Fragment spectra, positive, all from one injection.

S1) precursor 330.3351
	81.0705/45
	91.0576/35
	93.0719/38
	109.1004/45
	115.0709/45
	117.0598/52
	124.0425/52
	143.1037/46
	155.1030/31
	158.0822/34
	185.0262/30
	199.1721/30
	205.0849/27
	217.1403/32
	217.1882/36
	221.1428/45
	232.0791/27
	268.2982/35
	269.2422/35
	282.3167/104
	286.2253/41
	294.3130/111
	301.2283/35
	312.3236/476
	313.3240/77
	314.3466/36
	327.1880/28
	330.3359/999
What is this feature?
Composition C20H44NO2+; not identified further. Retention 379 s.
Peaks: 81.0705 = C6H9+; 109.1004 = C8H13+; 268.2982 = C18H38N+ loss of C2H6O2; 282.3167 = C19H40N+ loss of CH4O2; 294.3130 = C20H40N+ loss of 2 H2O; 312.3236 = C20H42NO+ loss of H2O; 330.3359 = C20H44NO2+ (precursor)

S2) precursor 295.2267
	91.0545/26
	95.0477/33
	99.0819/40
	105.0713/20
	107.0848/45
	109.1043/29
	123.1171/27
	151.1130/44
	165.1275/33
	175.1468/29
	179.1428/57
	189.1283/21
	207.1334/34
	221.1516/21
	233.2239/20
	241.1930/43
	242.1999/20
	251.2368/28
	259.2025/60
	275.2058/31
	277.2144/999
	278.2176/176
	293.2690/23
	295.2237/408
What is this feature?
Ion C18H31O3+, likely [M+H]+ of C18H30O3; structure open. Retention 368 s.
Peaks: 107.0848 = C8H11+; 179.1428 = C12H19O+; 241.1930 = C18H25+ loss of 3 H2O; 277.2144 = C18H29O2+ loss of H2O; 295.2237 = C18H31O3+ (precursor)

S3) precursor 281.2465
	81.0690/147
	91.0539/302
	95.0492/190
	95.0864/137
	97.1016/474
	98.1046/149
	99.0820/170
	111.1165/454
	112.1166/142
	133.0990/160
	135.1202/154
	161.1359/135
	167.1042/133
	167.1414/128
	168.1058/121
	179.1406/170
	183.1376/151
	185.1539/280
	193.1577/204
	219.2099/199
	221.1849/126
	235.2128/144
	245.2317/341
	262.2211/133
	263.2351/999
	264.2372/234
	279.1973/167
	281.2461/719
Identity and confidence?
Composition C18H33O2+; not identified further. Retention 374 s.
Peaks: 81.0690 = C6H9+; 91.0539 = C7H7+; 95.0492 = C6H7O+; 95.0864 = C7H11+; 97.1016 = C7H13+; 111.1165 = C8H15+; 167.1414 = C11H19O+; 183.1376 = C11H19O2+ loss of C7H14; 185.1539 = C11H21O2+ loss of C7H12; 193.1577 = C13H21O+ loss of C5H12O; 219.2099 = C16H27+ loss of C2H6O2; 263.2351 = C18H31O+ loss of H2O; 281.2461 = C18H33O2+ (precursor)

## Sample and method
Sample origin: Homo sapiens
Acquired on: maXis
Preparation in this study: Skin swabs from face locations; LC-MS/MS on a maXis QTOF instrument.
Treatment: Colgate facial cleanser
Time: day 1, 4 hours after first use
Material: facial skin swab
Dataset: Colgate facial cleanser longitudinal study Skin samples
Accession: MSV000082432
